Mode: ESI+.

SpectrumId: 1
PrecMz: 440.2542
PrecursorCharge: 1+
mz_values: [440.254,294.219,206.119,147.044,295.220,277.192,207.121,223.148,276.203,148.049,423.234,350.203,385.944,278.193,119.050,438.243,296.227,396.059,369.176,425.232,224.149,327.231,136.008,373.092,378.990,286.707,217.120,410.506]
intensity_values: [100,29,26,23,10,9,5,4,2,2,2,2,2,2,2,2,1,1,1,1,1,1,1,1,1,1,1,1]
assignment: ["C25H34N3O4+ precursor",null,null,"C9H7O2+",null,"C16H25N2O2+",null,"C17H19+",null,null,null,null,null,null,"C8H7O+",null,null,null,null,null,null,"C22H31O2+",null,null,null,null,null,null]
Annotation: C25H34N3O4+; most likely C25H33N3O4 as [M+H]+. No structure assigned. RT 2.5 min.
Possible structures for C25H33N3O4 [M+H]+ (probability): NCCCCN(CCCNC(=O)CCc1ccc(O)cc1)C(=O)C=Cc1ccc(O)cc1 (in silico) 13%; O=C(C=Cc1ccc(O)cc1)NCCCCNCCCNC(=O)CCc1ccc(O)cc1 (in silico) 9%; not listed 78%

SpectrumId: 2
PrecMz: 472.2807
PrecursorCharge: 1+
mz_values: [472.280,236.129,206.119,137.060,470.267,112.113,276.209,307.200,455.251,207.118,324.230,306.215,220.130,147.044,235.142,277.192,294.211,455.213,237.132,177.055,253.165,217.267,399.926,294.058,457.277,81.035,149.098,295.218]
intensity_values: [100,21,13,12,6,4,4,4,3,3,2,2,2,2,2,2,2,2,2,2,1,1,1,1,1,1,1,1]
assignment: ["C26H38N3O5+ precursor","C13H18NO3+",null,"C8H9O2+",null,"C7H14N+","C18H28O2+•",null,null,null,"C19H32O4+•",null,null,"C9H7O2+",null,"C16H25N2O2+",null,null,null,"C10H9O3+",null,null,null,null,null,null,null,"C20H27N2+"]
Annotation: C26H38N3O5+; most likely C26H37N3O5 as [M+H]+. No structure assigned. RT 2.6 min.

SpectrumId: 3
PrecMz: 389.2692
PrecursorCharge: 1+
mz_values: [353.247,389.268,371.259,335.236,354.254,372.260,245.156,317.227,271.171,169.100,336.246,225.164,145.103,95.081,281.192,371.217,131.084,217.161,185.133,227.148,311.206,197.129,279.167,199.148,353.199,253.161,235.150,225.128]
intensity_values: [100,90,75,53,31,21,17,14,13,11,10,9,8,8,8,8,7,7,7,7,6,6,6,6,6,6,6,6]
assignment: ["C24H33O2+ (loss of 2 H2O)","C24H37O4+ precursor","C24H35O3+ (loss of H2O)","C24H31O+ (loss of 3 H2O)","C24H34O2+•",null,null,"C24H29+ (loss of H8O4)",null,"C13H13+","C24H32O+•","C17H21+",null,null,null,null,null,null,"C14H17+",null,null,null,null,"C15H19+",null,null,null,null]
Annotation: Ion formula C24H37O4+; adduct and structure open. Likely class: Steroids and steroid derivatives. RT 4.2 min.

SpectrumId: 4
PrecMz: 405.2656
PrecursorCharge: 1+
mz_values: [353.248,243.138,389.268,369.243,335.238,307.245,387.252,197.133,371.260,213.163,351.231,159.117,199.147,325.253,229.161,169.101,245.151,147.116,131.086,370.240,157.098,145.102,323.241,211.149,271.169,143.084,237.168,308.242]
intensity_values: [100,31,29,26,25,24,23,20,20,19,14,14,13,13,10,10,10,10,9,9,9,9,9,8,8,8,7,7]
assignment: [null,"C16H19O2+",null,"C24H33O3+ (loss of 2 H2O)",null,null,"C24H35O4+ (loss of H2O)","C15H17+",null,"C16H21+","C24H31O2+ (loss of 3 H2O)","C12H15+","C15H19+","C23H33O+ (loss of CH4O4)",null,"C13H13+",null,"C11H15+","C10H11+",null,null,"C11H13+",null,"C16H19+","C18H23O2+",null,null,null]
Annotation: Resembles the [M+H]+ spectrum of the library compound (C=CCCCCOC(=O)CCC(C)C1CCC2C3C(O)CC4CC(O)CCC4(C)C3CC(=O)C12C, m/z 489.3575); the precursor differs by -C6H12. (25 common, 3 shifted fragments) So [M+H]+ of C24H36O5. The link is tentative. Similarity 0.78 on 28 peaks. RT 4.2 min.

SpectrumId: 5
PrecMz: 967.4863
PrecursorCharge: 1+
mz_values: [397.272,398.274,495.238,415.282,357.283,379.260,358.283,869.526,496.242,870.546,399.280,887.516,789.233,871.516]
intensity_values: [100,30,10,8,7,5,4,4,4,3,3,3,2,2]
assignment: ["C24H38NaO3+",null,null,"C24H40NaO4+","C21H41O2S+","C24H36NaO2+",null,null,null,null,null,null,null,null]
Annotation: Ion formula C48H80NaO14S2+; adduct and structure open. RT 4.4 min.
Possible structures for C24H40O7S [2M+Na]+ (probability): CC(CCC(=O)O)C1CCC2C3CCC4CC(OS(=O)(=O)O)CCC4(C)C3CC(O)C12C 30%; Ursodeoxycholic acid 3-sulfate, CC(CCC(=O)O)C1CCC2C3C(O)CC4CC(OS(=O)(=O)O)CCC4(C)C3CCC12C 5%; not listed 65%

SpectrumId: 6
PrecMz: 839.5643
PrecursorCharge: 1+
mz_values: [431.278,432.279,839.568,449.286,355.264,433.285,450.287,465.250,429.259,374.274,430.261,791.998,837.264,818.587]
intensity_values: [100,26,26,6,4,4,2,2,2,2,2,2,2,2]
assignment: [null,null,"C48H80NaO10+ precursor",null,"C24H35O2+",null,null,null,null,null,null,null,null,null]
Annotation: Ion formula C48H80NaO10+; adduct and structure open. RT 4.6 min.

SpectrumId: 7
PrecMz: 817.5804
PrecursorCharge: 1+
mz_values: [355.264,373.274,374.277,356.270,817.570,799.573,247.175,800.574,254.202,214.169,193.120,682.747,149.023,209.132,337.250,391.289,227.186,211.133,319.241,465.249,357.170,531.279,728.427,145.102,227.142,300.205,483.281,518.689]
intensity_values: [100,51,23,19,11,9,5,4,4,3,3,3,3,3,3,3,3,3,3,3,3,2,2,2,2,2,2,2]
assignment: ["C24H35O2+","C24H37O3+",null,"C24H36O2+•",null,"C48H79O9+ (loss of H2O)",null,null,null,null,null,null,null,null,null,null,null,null,null,null,null,null,null,null,null,null,null,null]
Annotation: Tentative composition C48H81O10+. RT 4.6 min.
Possible structures for C24H40O5 [2M+H]+ (probability): cholic acid, CC(CCC(=O)O)C1CCC2C3C(O)CC4CC(O)CCC4(C)C3CC(O)C12C 30%; not listed 70%

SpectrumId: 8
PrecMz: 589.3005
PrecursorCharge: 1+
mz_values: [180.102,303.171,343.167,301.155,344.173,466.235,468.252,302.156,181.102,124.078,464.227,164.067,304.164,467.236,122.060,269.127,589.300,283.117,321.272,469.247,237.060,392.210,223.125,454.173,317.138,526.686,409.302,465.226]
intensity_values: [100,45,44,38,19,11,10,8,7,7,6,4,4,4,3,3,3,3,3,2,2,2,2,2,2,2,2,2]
assignment: ["C10H14NO2+","C17H23N2O3+","C22H21N3O+•","C17H21N2O3+",null,"C26H32N3O5+","C31H34NO3+",null,null,null,null,"C4H10N3O4+",null,null,null,null,"C33H41N4O6+ precursor",null,null,null,null,null,null,null,null,null,null,null]
Annotation: C33H41N4O6+; most likely C33H40N4O6 as [M+H]+. No structure assigned. RT 4.6 min.
Possible structures for C33H40N4O6 [M+H]+ (probability): C=CC1=C(C)C(Cc2[nH]c(Cc3[nH]c(CC4NC(=O)C(C)=C4C=C)c(C)c3CCC(=O)O)c(CCC(=O)O)c2C)NC1=O 40%; C=CC1=C(C)C(Cc2[nH]c(Cc3[nH]c(CC4NC(=O)C(C=C)=C4C)c(C)c3CCC(=O)O)c(CCC(=O)O)c2C)NC1=O (in silico) 3%; not listed 57%

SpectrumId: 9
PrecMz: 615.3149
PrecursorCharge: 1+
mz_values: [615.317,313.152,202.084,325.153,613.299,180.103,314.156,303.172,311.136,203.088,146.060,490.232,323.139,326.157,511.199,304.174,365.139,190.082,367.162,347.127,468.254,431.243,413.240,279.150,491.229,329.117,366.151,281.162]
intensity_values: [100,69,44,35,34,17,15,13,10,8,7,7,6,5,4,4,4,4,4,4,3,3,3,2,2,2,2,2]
assignment: ["C33H44N4NaO6+ precursor","C16H22N2NaO3+","C10H13NNaO2+",null,null,"C10H14NO2+",null,"C20H24NaO+",null,null,"C9H8NO+",null,"C19H19N2O3+",null,null,null,null,"C6H12N3O4+",null,"C22H19O4+","C31H34NO3+",null,null,null,null,null,null,null]
Annotation: C33H44N4NaO6+; most likely C33H44N4O6 as [M+Na]+. No structure assigned. Likely class: Tetrapyrroles and derivatives. RT 4.7 min.
Possible structures for C33H44N4O6 [M+Na]+ (probability): CCC1=C(C)C(Cc2[nH]c(Cc3[nH]c(CC4NC(=O)C(CC)=C4C)c(C)c3CCC(=O)O)c(CCC(=O)O)c2C)NC1=O 27%; Urobilinogen, CCC1=C(C)C(Cc2[nH]c(Cc3[nH]c(CC4NC(=O)C(C)=C4CC)c(C)c3CCC(=O)O)c(CCC(=O)O)c2C)NC1=O 26%; not listed 47%

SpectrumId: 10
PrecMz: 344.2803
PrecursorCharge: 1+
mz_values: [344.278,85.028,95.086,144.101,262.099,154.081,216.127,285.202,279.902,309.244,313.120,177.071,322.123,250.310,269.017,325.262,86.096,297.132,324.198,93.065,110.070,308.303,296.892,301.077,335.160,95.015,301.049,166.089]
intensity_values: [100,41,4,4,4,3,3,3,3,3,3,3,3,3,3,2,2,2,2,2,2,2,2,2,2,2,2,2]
assignment: ["C19H38NO4+ precursor","C4H5O2+","C7H11+",null,null,null,null,null,null,"C19H33O3+ (loss of H2O + NH3)",null,null,null,null,null,null,"C5H12N+",null,null,null,null,null,null,null,null,null,null,null]
Annotation: Ion formula C19H38NO4+; adduct and structure open. RT 5.0 min.

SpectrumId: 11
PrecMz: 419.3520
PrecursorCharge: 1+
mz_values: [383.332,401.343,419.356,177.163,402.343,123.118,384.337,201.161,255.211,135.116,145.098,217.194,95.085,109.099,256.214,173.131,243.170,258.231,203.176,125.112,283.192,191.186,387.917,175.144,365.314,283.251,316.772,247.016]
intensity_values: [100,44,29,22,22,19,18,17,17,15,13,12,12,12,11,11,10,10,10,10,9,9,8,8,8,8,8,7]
assignment: ["C27H43O+ (loss of 2 H2O)","C27H45O2+ (loss of H2O)","C27H47O3+ precursor","C13H21+",null,null,null,null,null,"C10H15+",null,null,"C7H11+",null,null,null,null,null,null,null,null,null,null,null,null,null,null,null]
Annotation: Ion formula C27H47O3+; adduct and structure open. RT 5.2 min.
Possible structures for C27H46O3 [M+H]+ (probability): 20,22-dihydroxycholesterol, CC(C)CCC(O)C(C)(O)C1CCC2C3CC=C4CC(O)CCC4(C)C3CCC21C 25%; CC(CCCC(C)(C)O)C1CCC2C(=CC=C3CC(O)C(C)C(O)C3)CCCC21C 7%; CC1CCC2(C)C(CCC2C(C)CCCC(C)(C)O)C1=CC=C1CC(O)CC(O)C1 6%; astropectenol A, CC(C)CCCC(C)C1CCC2C1(C)CCC1C3(C)CCC(O)CC3C(C=O)C21O 6%; cholestan-6-oxo-3,5-diol (LMST01010126), CC(C)CCCC(C)C1CCC2C3CC(=O)C4(O)CC(O)CCC4(C)C3CCC12C 4%; not listed 52%

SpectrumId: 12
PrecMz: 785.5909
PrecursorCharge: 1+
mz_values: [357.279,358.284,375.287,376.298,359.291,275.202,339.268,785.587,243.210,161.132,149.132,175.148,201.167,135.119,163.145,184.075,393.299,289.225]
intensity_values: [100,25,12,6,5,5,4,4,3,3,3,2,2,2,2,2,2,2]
assignment: ["C24H37O2+",null,null,null,null,"C18H27O2+",null,"C48H81O8+ precursor",null,null,null,null,null,null,null,null,null,null]
Annotation: Ion formula C48H81O8+; adduct and structure open. RT 5.2 min.
Possible structures for C24H40O4 [2M+H]+ (probability): ChenoDeoxyCholic acid, CC(CCC(=O)O)C1CCC2C3C(O)CC4CC(O)CCC4(C)C3CCC12C 30%; Hyodeoxycholic acid, CC(CCC(=O)O)C1CCC2C3CC(O)C4CC(O)CCC4(C)C3CCC12C 6%; not listed 64%

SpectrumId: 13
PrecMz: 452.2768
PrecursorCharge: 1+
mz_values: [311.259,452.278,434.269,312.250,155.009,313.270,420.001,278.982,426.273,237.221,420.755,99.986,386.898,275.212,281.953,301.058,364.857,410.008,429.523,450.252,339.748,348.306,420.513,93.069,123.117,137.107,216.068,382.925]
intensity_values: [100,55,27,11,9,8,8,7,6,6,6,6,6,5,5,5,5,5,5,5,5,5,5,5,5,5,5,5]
assignment: ["C19H35O3+","C21H43NO7P+ precursor","C21H41NO6P+ (loss of H2O)",null,null,null,null,null,null,"C16H29O+",null,null,null,null,null,null,null,null,null,null,null,null,null,null,"C9H15+",null,null,null]
Annotation: Level 3: LPE 16:1 | C21H42NO7P | [M+H]+. The chain is known only by its carbons and double bonds. RT 5.5 min.

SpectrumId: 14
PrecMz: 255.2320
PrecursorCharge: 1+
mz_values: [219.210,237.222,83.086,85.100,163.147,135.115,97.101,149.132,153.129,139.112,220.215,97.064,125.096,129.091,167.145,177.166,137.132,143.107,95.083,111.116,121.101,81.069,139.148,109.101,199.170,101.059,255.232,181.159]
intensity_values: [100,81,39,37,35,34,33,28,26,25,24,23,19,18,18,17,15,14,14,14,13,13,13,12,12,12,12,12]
assignment: ["C16H27+ (loss of 2 H2O)","C16H29O+ (loss of H2O)","C6H11+","C6H13+",null,null,"C7H13+",null,null,"C9H15O+",null,"C6H9O+","C8H13O+","C7H13O2+",null,null,"C10H17+","C8H15O2+",null,"C8H15+","C9H13+",null,"C10H19+","C8H13+","C12H23O2+ (loss of C4H8)","C5H9O2+","C16H31O2+ precursor","C12H21O+ (loss of C4H10O)"]
Annotation: Ion formula C16H31O2+; adduct and structure open. RT 5.7 min.

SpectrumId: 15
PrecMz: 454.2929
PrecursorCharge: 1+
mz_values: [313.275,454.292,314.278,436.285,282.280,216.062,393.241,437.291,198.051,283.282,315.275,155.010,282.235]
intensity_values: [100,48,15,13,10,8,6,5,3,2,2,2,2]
assignment: ["C19H37O3+","C21H45NO7P+ precursor",null,null,"C18H36NO+","C5H15NO6P+","C19H38O6P+ (loss of C2H7NO)",null,null,null,null,null,null]
Annotation: [M+H]+ of LPE 16:0, C21H44NO7P (rule-based lipid annotation). RT 5.9 min.

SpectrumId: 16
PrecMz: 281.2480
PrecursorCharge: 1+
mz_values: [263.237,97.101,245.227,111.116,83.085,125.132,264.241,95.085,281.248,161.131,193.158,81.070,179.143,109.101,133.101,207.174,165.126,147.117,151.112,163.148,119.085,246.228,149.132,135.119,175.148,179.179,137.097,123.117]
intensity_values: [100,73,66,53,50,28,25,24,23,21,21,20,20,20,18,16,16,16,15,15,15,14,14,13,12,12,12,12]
assignment: ["C18H31O+ (loss of H2O)","C7H13+","C18H29+ (loss of 2 H2O)","C8H15+","C6H11+","C9H17+",null,"C7H11+","C18H33O2+ precursor",null,"C13H21O+ (loss of C5H12O)","C6H9+","C12H19O+","C8H13+","C10H13+","C14H23O+ (loss of C4H10O)","C11H17O+","C11H15+","C10H15O+","C12H19+","C9H11+",null,"C11H17+",null,null,"C13H23+",null,"C9H15+"]
Annotation: Ion formula C18H33O2+; adduct and structure open. RT 6.0 min.

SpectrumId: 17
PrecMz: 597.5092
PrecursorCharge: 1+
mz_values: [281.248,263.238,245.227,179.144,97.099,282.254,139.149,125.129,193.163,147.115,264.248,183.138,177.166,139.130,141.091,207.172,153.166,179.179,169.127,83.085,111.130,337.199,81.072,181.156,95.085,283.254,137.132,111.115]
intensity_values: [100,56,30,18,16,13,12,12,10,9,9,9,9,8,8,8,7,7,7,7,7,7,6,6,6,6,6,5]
assignment: ["C18H33O2+","C18H31O+",null,"C12H19O+",null,null,"C10H19+",null,null,null,null,"C11H19O2+",null,null,"C8H13O2+",null,null,"C13H23+",null,"C6H11+",null,null,null,null,"C7H11+",null,"C10H17+",null]
Annotation: Ion formula C36H69O6+; adduct and structure open. RT 6.0 min.

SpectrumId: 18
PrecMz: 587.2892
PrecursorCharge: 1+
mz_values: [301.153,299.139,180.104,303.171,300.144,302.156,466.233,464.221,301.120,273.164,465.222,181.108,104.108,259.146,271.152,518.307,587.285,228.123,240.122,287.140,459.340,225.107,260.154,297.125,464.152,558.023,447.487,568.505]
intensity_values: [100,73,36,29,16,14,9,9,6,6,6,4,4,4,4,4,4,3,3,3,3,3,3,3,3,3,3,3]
assignment: ["C14H23NO6+•","C17H19N2O3+",null,"C17H23N2O3+",null,null,"C26H32N3O5+","C31H30NO3+",null,"C21H21+",null,null,"C5H14NO+",null,null,null,"C33H39N4O6+ precursor",null,null,null,null,null,null,null,null,null,null,null]
Annotation: C33H39N4O6+; most likely C33H38N4O6 as [M+H]+. No structure assigned. RT 6.1 min.
Possible structures for C33H38N4O6 [M+H]+ (probability): C=CC1=C(C)C(=Cc2[nH]c(Cc3[nH]c(CC4NC(=O)C(C)=C4C=C)c(C)c3CCC(=O)O)c(CCC(=O)O)c2C)NC1=O 30%; not listed 70%

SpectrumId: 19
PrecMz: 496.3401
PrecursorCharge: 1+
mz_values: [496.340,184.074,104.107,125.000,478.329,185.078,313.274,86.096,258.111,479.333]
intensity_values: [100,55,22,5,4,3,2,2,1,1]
assignment: ["C24H51NO7P+ precursor","C5H15NO4P+","C5H14NO+","C2H6O4P+","C24H49NO6P+ (loss of H2O)",null,"C19H37O3+","C5H12N+",null,null]
Annotation: LPC 16:0, C24H50NO7P, [M+H]+; lysophosphatidylcholine by its class-specific fragments. Branching and the place of the chain on the backbone are not determined. RT 6.1 min.

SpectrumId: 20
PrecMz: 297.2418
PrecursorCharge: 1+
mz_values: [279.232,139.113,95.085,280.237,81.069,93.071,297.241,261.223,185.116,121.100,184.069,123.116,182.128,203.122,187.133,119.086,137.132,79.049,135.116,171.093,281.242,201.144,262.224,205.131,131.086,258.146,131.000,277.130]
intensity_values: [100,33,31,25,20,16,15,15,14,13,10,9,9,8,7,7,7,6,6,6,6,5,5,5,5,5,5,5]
assignment: ["C18H31O2+ (loss of H2O)",null,"C7H11+",null,"C6H9+",null,"C18H33O3+ precursor",null,null,"C9H13+",null,"C9H15+",null,null,"C10H19O3+","C9H11+","C10H17+",null,null,null,null,null,null,null,"C10H11+",null,null,null]
Annotation: Ion formula C18H33O3+; adduct and structure open. RT 6.2 min.

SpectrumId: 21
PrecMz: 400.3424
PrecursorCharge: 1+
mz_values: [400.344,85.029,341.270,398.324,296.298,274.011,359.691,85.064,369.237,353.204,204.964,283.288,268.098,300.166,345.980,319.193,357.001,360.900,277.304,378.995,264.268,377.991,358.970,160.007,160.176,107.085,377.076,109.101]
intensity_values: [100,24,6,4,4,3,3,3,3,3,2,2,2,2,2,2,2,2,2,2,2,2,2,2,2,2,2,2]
assignment: ["C23H46NO4+ precursor","C4H5O2+","C20H37O4+ (loss of C3H9N)",null,null,null,null,"C5H9O+",null,null,null,null,null,null,null,null,null,null,null,null,"C18H34N+",null,null,null,null,"C8H11+",null,"C8H13+"]
Annotation: Ion formula C23H46NO4+; adduct and structure open. RT 6.2 min.

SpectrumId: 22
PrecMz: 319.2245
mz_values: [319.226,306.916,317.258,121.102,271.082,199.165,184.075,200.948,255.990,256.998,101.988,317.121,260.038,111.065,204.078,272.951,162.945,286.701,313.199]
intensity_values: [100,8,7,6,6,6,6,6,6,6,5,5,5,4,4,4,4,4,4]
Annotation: Unknown. RT 6.2 min.

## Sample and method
Source: Homo sapiens
Instrument: impact
Clinical group: healthy
Material: feces
Time: day 2
Method: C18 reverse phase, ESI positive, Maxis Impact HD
Extract: ethanol-water (9:1)
Title: Malawi Legume Study
Keywords: Stool, metabolomics
Accession: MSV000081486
